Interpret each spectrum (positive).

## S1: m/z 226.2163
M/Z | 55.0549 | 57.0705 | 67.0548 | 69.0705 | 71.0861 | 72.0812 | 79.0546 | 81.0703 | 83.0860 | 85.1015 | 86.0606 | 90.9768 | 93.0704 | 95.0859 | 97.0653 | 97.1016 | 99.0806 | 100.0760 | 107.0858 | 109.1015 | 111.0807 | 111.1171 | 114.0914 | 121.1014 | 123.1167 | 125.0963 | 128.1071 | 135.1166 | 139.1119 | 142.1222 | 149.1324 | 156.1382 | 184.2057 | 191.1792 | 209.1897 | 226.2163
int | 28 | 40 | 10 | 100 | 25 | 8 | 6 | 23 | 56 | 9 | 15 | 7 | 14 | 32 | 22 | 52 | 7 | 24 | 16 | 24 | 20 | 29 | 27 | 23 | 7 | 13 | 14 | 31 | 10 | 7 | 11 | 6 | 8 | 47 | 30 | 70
ann | C4H7+ | C4H9+ | C5H7+ | C5H9+ | C5H11+ | C4H10N+ | C6H7+ | C6H9+ | C6H11+ | C6H13+ | C4H8NO+ | - | C7H9+ | C7H11+ | C6H9O+ | C7H13+ | C6H11O+ | C5H10NO+ | C8H11+ | C8H13+ | C7H11O+ | C8H15+ | C6H12NO+ | C9H13+ | C9H15+ | C8H13O+ | C7H14NO+ loss of C7H14 | - | C9H15O+ loss of C5H13N | C8H16NO+ loss of C6H12 | C11H17+ loss of C3H11NO | C9H18NO+ loss of C5H10 | C12H26N+ loss of C2H2O | C14H23+ loss of H2O + NH3 | C14H25O+ loss of NH3 | precursor
ID: Ion formula C14H28NO+; adduct and structure open. Estimated probability 1.00. RT 357 s.

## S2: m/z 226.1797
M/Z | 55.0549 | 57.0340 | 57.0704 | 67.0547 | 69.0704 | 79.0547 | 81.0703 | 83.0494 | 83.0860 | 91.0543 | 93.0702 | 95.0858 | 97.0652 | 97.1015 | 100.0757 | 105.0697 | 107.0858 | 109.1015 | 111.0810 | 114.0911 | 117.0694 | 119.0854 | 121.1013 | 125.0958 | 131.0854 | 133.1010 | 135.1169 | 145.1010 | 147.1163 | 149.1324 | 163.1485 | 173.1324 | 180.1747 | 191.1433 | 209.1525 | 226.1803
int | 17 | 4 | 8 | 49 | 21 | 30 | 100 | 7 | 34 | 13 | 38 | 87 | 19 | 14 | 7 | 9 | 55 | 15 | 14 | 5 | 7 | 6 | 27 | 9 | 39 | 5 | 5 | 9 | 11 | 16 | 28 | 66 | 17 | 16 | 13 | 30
ann | - | - | - | - | - | C6H7+ | C6H9+ | C5H7O+ | C6H11+ | C7H7+ | C7H9+ | C7H11+ | C6H9O+ | C7H13+ | C5H10NO+ | C8H9+ | C8H11+ | C8H13+ | C7H11O+ | C6H12NO+ | C9H9+ | C9H11+ | C9H13+ | C8H13O+ | C10H11+ loss of C3H13NO2 | - | C10H15+ loss of C3H9NO2 | C11H13+ loss of C2H11NO2 | C11H15+ loss of C2H9NO2 | C11H17+ loss of C2H7NO2 | C12H19+ loss of CH5NO2 | C13H17+ loss of 2 H2O + NH3 | C12H22N+ loss of CH2O2 | C13H19O+ loss of H2O + NH3 | - | precursor
ID: Level 3: related to the [M+H-H2O]+ ion of Brassylic acid, O=C(O)CCCCCCCCCCCC(=O)O, with +HN -O (-0.9840 Da). That gives C13H24NO2+. Reads as O replaced by NH (such as acid to amide). The formula is firmer than the structure. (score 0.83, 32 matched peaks). RT 363 s.

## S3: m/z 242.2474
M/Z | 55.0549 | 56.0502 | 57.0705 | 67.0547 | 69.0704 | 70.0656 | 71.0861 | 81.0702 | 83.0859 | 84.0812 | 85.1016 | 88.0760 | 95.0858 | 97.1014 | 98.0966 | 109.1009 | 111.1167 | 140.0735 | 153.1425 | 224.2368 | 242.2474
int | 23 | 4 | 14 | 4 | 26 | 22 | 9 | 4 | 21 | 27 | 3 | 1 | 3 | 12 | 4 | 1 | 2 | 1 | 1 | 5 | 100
ann | C4H7+ | C3H6N+ | C4H9+ | C5H7+ | C5H9+ | C4H8N+ | C5H11+ | C6H9+ | C6H11+ | C5H10N+ | C6H13+ | - | C7H11+ | C7H13+ | C6H12N+ | C8H13+ | C8H15+ | - | - | C15H30N+ loss of H2O | precursor
ID: Ion C15H32NO+, likely [M+H]+ of C15H31NO; structure open. Estimated probability 0.93. RT 363 s.

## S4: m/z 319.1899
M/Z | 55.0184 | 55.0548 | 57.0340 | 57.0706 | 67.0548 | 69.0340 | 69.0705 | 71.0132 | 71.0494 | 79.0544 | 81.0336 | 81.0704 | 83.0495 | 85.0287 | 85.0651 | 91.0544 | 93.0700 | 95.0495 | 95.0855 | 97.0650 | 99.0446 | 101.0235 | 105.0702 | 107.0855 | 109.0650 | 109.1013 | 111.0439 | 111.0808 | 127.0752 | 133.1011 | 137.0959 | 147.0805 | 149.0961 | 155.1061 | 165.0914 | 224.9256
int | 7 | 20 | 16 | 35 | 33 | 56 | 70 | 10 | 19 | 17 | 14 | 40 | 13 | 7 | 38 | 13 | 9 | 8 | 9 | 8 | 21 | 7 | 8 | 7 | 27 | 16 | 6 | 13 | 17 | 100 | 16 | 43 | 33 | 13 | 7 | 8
ann | C3H3O+ | C4H7+ | C3H5O+ | C4H9+ | C5H7+ | C4H5O+ | C5H9+ | C3H3O2+ | C4H7O+ | C6H7+ | C5H5O+ | C6H9+ | C5H7O+ | C4H5O2+ | C5H9O+ | C7H7+ | C7H9+ | C6H7O+ | C7H11+ | C6H9O+ | C5H7O2+ | C4H5O3+ | C8H9+ | C8H11+ | C7H9O+ | C8H13+ | C6H7O2+ | C7H11O+ | C7H11O2+ | C10H13+ | C9H13O+ | C10H11O+ | C10H13O+ | C9H15O2+ | C10H13O2+ | -
ID: Ion C19H27O4+, likely [M+H]+ of C19H26O4; structure open. Estimated probability 0.91. RT 364 s.

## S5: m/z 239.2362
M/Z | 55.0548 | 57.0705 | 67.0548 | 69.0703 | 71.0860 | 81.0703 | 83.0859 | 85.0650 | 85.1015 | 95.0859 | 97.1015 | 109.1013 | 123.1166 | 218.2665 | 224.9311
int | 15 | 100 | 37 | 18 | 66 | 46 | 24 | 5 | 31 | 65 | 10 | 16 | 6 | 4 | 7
ann | C4H7+ | C4H9+ | C5H7+ | C5H9+ | C5H11+ | C6H9+ | C6H11+ | C5H9O+ | C6H13+ | C7H11+ | C7H13+ | C8H13+ | C9H15+ | - | -
ID: Ion formula C16H31O+; adduct and structure open. Likely class: Fatty Acyls. Estimated probability 1.00. RT 365 s.

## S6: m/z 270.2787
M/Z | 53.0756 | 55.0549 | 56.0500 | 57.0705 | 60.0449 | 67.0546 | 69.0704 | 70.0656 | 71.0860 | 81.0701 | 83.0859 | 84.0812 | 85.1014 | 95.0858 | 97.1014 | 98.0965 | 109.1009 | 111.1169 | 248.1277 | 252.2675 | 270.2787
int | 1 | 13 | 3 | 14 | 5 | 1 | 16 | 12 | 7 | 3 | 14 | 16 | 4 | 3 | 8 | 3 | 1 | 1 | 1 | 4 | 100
ann | - | C4H7+ | C3H6N+ | C4H9+ | C2H6NO+ | C5H7+ | C5H9+ | C4H8N+ | C5H11+ | C6H9+ | C6H11+ | C5H10N+ | C6H13+ | C7H11+ | C7H13+ | C6H12N+ | C8H13+ | C8H15+ | - | - | precursor
ID: Ion formula C17H36NO+; adduct and structure open. Estimated probability 1.00. RT 373 s.

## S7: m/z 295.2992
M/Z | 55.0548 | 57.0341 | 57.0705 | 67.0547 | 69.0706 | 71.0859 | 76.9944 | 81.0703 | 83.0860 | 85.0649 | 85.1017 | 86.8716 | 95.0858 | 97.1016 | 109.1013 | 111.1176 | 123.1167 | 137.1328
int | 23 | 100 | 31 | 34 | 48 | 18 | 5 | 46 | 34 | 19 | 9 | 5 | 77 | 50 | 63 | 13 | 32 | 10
ann | C4H7+ | C3H5O+ | C4H9+ | C5H7+ | C5H9+ | C5H11+ | - | C6H9+ | C6H11+ | C5H9O+ | C6H13+ | - | C7H11+ | C7H13+ | C8H13+ | C8H15+ | C9H15+ | C10H17+
ID: Ion formula C20H39O+; adduct and structure open. Estimated probability 0.99. RT 376 s.
Chance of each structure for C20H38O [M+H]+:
- icos-11-en-3-one, CCCCCCCCC=CCCCCCCCC(=O)CC, p=8%
- something else, p=92%

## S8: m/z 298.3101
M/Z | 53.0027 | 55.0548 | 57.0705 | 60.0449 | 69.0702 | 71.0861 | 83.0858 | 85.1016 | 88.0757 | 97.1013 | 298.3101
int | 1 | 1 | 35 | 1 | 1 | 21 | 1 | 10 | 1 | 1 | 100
ann | - | - | C4H9+ | - | - | C5H11+ | - | C6H13+ | - | - | precursor
ID: Ion formula C19H40NO+; adduct and structure open. Estimated probability 1.00. RT 378 s.

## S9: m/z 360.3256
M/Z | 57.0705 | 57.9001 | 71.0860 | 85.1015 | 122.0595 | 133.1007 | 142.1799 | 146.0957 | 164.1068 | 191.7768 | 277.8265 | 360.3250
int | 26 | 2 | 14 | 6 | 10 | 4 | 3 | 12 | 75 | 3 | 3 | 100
ann | C4H9+ | - | C5H11+ | C6H13+ | C7H8NO+ | C10H13+ | - | C10H12N+ | C10H14NO+ | - | - | precursor
ID: Ion formula C24H42NO+; adduct and structure open. Estimated probability 0.99. RT 380 s.

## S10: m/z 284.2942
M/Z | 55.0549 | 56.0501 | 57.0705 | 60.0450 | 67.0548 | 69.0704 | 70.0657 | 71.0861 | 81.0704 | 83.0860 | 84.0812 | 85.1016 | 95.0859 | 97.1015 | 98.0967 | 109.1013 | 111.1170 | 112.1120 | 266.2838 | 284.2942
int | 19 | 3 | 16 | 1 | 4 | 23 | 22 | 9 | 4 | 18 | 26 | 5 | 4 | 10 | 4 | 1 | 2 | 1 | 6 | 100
ann | C4H7+ | C3H6N+ | C4H9+ | - | C5H7+ | C5H9+ | C4H8N+ | C5H11+ | C6H9+ | C6H11+ | C5H10N+ | C6H13+ | C7H11+ | C7H13+ | C6H12N+ | C8H13+ | C8H15+ | - | C18H36N+ loss of H2O | precursor
ID: Ion C18H38NO+, likely [M+H]+ of C18H37NO; structure open. Estimated probability 0.90. RT 382 s.
Chance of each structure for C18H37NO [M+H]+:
- N-octadecylidenehydroxylamine, CCCCCCCCCCCCCCCCCC=NO, p=18%
- something else, p=82%

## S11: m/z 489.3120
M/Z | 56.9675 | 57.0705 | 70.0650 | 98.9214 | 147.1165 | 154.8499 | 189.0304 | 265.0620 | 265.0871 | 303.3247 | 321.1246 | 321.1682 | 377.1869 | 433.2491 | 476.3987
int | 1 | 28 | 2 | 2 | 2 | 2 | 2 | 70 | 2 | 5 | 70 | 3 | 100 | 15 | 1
ann | - | C4H9+ | - | - | - | - | - | C13H14O4P+ | - | - | C17H22O4P+ | - | C21H30O4P+ | - | -
ID: Ion C29H46O4P+, likely [M+H]+ of C29H45O4P; structure open. Likely class: Organic phosphoric acids and derivatives. Estimated probability 0.95. RT 383 s.
Chance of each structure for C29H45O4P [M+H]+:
- bis(2,4-ditert-butylphenyl) methyl phosphate, COP(=O)(Oc1ccc(C(C)(C)C)cc1C(C)(C)C)Oc1ccc(C(C)(C)C)cc1C(C)(C)C, p=30%
- Cc1cc(C(C)(C)C)c(OP(=O)(O)Oc2ccc(C(C)(C)C)cc2C(C)(C)C)c(C(C)(C)C)c1 (in silico), p=8%
- something else, p=62%

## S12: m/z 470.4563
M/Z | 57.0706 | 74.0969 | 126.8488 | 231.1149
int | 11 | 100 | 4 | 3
ann | C4H9+ | C4H12N+ | - | -
ID: Ion formula C29H60NO3+; adduct and structure open. Estimated probability 0.95. RT 388 s.

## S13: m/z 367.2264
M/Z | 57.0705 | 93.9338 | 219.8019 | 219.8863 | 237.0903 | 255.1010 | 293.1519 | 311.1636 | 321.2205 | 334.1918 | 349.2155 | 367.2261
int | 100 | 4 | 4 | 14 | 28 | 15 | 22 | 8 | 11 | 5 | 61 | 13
ann | C4H9+ | - | - | - | C16H13O2+ | C16H15O3+ | - | C20H23O3+ loss of C4H8 | C23H29O+ loss of CH2O2 | - | C24H29O2+ loss of H2O | precursor
ID: Ion formula C24H31O3+; adduct and structure open. Estimated probability 0.99. RT 392 s.

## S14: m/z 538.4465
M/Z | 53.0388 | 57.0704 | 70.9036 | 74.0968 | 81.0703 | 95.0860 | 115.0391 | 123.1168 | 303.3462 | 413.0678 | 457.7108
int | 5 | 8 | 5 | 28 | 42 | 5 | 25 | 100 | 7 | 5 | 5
ann | C4H5+ | C4H9+ | - | - | C6H9+ | C7H11+ | C5H7O3+ | C9H15+ | - | - | -
ID: Precursor ion composition C32H60NO5+; no structure assigned. RT 395 s.

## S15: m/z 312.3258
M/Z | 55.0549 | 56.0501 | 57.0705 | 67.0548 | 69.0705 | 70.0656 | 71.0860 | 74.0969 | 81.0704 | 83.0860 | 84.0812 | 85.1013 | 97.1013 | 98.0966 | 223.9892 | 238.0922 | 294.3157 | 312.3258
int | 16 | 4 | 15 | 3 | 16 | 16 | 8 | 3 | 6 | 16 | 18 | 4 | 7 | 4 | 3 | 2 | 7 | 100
ann | C4H7+ | C3H6N+ | C4H9+ | C5H7+ | C5H9+ | C4H8N+ | C5H11+ | C4H12N+ | C6H9+ | C6H11+ | C5H10N+ | C6H13+ | C7H13+ | C6H12N+ | - | - | C20H40N+ loss of H2O | precursor
ID: Ion C20H42NO+, likely [M+H]+ of C20H41NO; structure open. Estimated probability 0.90. RT 403 s.

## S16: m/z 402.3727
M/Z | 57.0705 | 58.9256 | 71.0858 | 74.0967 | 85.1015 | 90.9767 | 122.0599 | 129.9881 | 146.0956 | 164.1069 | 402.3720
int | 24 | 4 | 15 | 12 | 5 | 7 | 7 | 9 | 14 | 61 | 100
ann | C4H9+ | - | C5H11+ | C4H12N+ | C6H13+ | - | C7H8NO+ | - | C10H12N+ | C10H14NO+ | precursor
ID: Ion C27H48NO+, likely [M+H]+ of C27H47NO; structure open. Estimated probability 0.95. RT 407 s.

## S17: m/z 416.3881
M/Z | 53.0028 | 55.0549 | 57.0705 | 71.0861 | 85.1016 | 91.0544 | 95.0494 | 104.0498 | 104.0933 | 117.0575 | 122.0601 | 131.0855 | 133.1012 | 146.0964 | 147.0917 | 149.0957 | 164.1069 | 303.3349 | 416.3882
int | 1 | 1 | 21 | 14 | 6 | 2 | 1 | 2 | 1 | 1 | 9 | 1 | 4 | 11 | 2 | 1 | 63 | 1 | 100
ann | - | - | C4H9+ | C5H11+ | C6H13+ | - | - | - | - | - | C7H8NO+ | - | C10H13+ | C10H12N+ | - | - | C10H14NO+ | - | precursor
ID: Ion C28H50NO+, likely [M+H]+ of C28H49NO; structure open. Estimated probability 0.94. RT 422 s.

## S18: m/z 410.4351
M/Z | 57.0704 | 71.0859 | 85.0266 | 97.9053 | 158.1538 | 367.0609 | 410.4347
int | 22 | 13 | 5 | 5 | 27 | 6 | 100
ann | C4H9+ | C5H11+ | - | - | C9H20NO+ | - | precursor
ID: Ion C27H56NO+, likely [M+H]+ of C27H55NO; structure open. Estimated probability 0.94. RT 443 s.
Chance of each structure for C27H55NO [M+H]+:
- N-octadecylnonanamide, CCCCCCCCCCCCCCCCCCNC(=O)CCCCCCCC, p=13%
- something else, p=87%

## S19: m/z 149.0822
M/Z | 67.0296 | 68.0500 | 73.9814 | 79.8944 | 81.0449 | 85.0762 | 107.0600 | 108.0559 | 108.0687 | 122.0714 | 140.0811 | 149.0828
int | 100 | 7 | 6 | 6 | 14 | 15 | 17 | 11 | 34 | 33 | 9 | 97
ann | C3H3N2+ loss of C4H6N2 | C4H6N+ loss of C3H3N3 | - | - | C4H5N2+ loss of C3H4N2 | - | C6H7N2+ loss of CH2N2 | C5H6N3+ loss of C2H3N | C6H8N2+• | C6H8N3+ loss of HCN | - | precursor
ID: Ion formula C7H9N4+; adduct and structure open. Estimated probability 1.00. RT 476 s.

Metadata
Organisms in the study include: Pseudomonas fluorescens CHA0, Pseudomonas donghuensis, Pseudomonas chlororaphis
MS platform: Q Exactive HF
Preparation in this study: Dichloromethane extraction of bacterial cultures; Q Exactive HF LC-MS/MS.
Study design: Three plant-growth-promoting Pseudomonas strains and their Tn5 mutants were extracted with dichloromethane and profiled by LC-MS/MS. The design compares mutants with wild types to identify metabolites controlled by the GacS/GacA two-component system.
Extract: dichloromethane
Data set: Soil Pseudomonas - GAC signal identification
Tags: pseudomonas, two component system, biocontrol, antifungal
